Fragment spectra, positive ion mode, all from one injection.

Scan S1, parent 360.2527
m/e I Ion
79.0548 81 C6H7+
81.0704 359 C6H9+
91.0547 153 C7H7+
93.0704 82 C7H9+
95.0859 102 C7H11+
96.0448 83 C5H6NO+
105.0702 277 C8H9+
107.0859 79 C8H11+
119.0857 188 C9H11+
133.1011 233 C10H13+
145.1009 105 C11H13+
147.1166 216 C11H15+
148.0755 81 C9H10NO+
176.1068 271 C11H14NO+ loss of C11H20O2
190.1225 291 C12H16NO+ loss of C10H18O2
204.1384 96 C13H18NO+ loss of C9H16O2
218.1538 251 C14H20NO+ loss of C8H14O2
230.1537 74 C15H20NO+ loss of C7H14O2
232.1694 547 C15H22NO+ loss of C7H12O2
244.1694 976 C16H22NO+ loss of C6H12O2
273.0796 138
300.2318 999 C20H30NO+ loss of C2H4O2
Identity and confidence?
Ion C22H34NO3+, likely [M+H]+ of C22H33NO3; structure open. Estimated probability 0.92. RT = 388 s.
Structure candidates for C22H33NO3 [M+H]+, most likely first: 0.36 CC(=O)OC1CC(C)C2CC2C2=C(C(=O)NC2)C1C(C)CCC=C(C)C; 0.29 CC(=O)OC1CC(C)C2CC2C2=C(CNC2=O)C1C(C)CCC=C(C)C; 0.03 C=C1CCC2CCC3=C(C(CC(C)CC(OC(C)=O)C1)NC3=O)C2(C)C (in silico); 0.32 none of these

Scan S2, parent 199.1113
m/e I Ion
128.0618 37
129.0699 216 C10H9+ loss of C4H6O
143.0854 143 C11H11+ loss of C3H4O
153.0697 37 C12H9+ loss of C2H6O
155.0854 788 C12H11+ loss of C2H4O
157.1009 95 C12H13+ loss of C2H2O
166.0775 62
171.1166 196 C13H15+ loss of CO
181.1009 214 C14H13+ loss of H2O
199.1116 999 precursor
Annotation?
Composition C14H15O+; not identified further. Estimated probability 1.00. RT = 389 s

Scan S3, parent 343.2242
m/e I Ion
81.0703 27 C6H9+
83.0860 27 C6H11+
95.0501 18 C6H7O+
95.0861 25 C7H11+
105.0338 179 C7H5O+
109.1010 19 C8H13+
112.1123 27
113.1162 15
121.1022 26 C9H13+
122.1050 14
140.1068 34
141.1106 42
150.0997 14
159.0778 18 C9H12NaO+ loss of C11H20O2
159.1208 14
163.0752 180 C10H11O2+ loss of C10H21NaO
215.7541 13
247.1662 152 C14H24NaO2+ loss of C6H8O
325.2148 21 C20H30NaO2+ loss of H2O
343.2239 999 precursor
Identity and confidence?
Composition C20H32NaO3+; not identified further. Estimated probability 0.93. RT = 392 s

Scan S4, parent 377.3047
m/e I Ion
81.0705 42 C6H9+
95.0859 48 C7H11+
107.0858 65 C8H11+
119.0856 74 C9H11+
121.1012 48 C9H13+
133.1012 113 C10H13+
135.0806 49 C9H11O+
149.0961 42 C10H13O+
161.1321 48 C12H17+
175.1481 69 C13H19+
191.1429 88 C13H19O+ loss of C11H22O2
331.2993 158 C23H39O+ loss of CH2O2
341.2081 128
359.2940 999 C24H39O2+ loss of H2O
Best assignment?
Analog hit: FA 18:2;O3 | [M+H-2H2O]+ | delta +84.0939 | +C6H12. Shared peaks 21, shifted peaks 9. That gives C24H41O3+. The formula is firmer than the structure. RT = 399 s

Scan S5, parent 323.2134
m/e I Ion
81.0704 375 C6H9+
93.0703 256 C7H9+
95.0859 392 C7H11+
105.0702 640 C8H9+
107.0858 358 C8H11+
109.1014 303 C8H13+
119.0857 679 C9H11+
121.1013 256 C9H13+
131.0855 216 C10H11+ loss of C10H21ClO
133.1012 309 C10H13+ loss of C10H19ClO
145.1011 749 C11H13+ loss of C9H19ClO
147.1167 999 C11H15+ loss of C9H17ClO
157.1011 220 C12H13+ loss of C8H19ClO
159.1167 505 C12H15+ loss of C8H17ClO
161.1323 305 C12H17+ loss of C8H15ClO
173.1324 175 C13H17+ loss of C7H15ClO
187.1479 182 C14H19+ loss of C6H13ClO
201.1634 165 C15H21+ loss of C5H11ClO
213.1636 269
269.2259 287 C20H29+ loss of H3ClO
305.2025 559 C20H30Cl+ loss of H2O
323.2135 852 precursor
Best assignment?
Level 4: C20H32ClO+. RT = 399 s

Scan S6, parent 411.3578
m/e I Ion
86.0969 71 C5H12N+
88.0398 40 C3H6NO2+
252.2683 111 C17H34N+ loss of C7H13NO3
294.3147 306 C20H40N+ loss of C4H7NO3
340.3206 999 C21H42NO2+ loss of C3H5NO
411.3600 94 precursor
What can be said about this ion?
Best ion formula, uncertain: C24H47N2O3+. Estimated probability 0.76. RT = 401 s

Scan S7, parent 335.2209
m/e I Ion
91.0546 349 C7H7+
93.0703 241 C7H9+
105.0702 347 C8H9+
117.0700 352 C9H9+
119.0856 240 C9H11+
129.0699 351 C10H9+
131.0855 999 C10H11+
143.0855 249 C11H11+ loss of C9H20O4
145.1011 700 C11H13+ loss of C9H18O4
155.0853 272 C12H11+ loss of C8H20O4
157.1010 282 C12H13+ loss of C8H18O4
165.1272 468 C11H17O+ loss of C9H14O3
169.1010 409 C13H13+ loss of C7H18O4
171.1167 328 C13H15+ loss of C7H16O4
173.0959 380 C12H13O+ loss of C8H18O3
183.1168 313 C14H15+ loss of C6H16O4
187.1116 284 C13H15O+ loss of C7H16O3
191.1064 558 C12H15O2+ loss of C8H16O2
201.1272 430 C14H17O+ loss of C6H14O3
205.1221 345 C13H17O2+ loss of C7H14O2
299.2003 285 C20H27O2+ loss of 2 H2O
317.2488 287
Annotation?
Composition C20H31O4+; not identified further. Estimated probability 1.00. RT = 403 s

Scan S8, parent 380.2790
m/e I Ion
81.0704 835 C6H9+
91.0546 367 C7H7+
93.0703 632 C7H9+
95.0859 767 C7H11+
105.0701 759 C8H9+
107.0858 795 C8H11+
109.1014 999 C8H13+
119.0856 539 C9H11+
121.1012 341 C9H13+
123.1169 450 C9H15+
131.0855 652 C10H11+
133.1011 546 C10H13+
135.0804 697 C9H11O+
135.1167 274 C10H15+
143.0855 332 C11H11+
145.1010 623 C11H13+
147.1168 325 C11H15+
153.1273 357 C10H17O+
157.1010 307 C12H13+
159.1167 447 C12H15+
161.0959 288 C11H13O+
303.2313 410 C20H31O2+ loss of C2H7NO2
What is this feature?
Ion C22H38NO4+, likely [M+NH4]+ of C22H34O4; structure open. Estimated probability 0.96. RT = 407 s

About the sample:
Source: Stachytarpheta cayennensis
Mass spectrometer: Q Exactive
Preparation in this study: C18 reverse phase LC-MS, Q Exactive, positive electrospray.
Sample metadata: method: C18 reverse phase, positive mode, Q Exactive; latitude and longitude as deposited: 21.64 N, 158.07 W; material: plant; extract: methanol-water (4:1)
Dataset: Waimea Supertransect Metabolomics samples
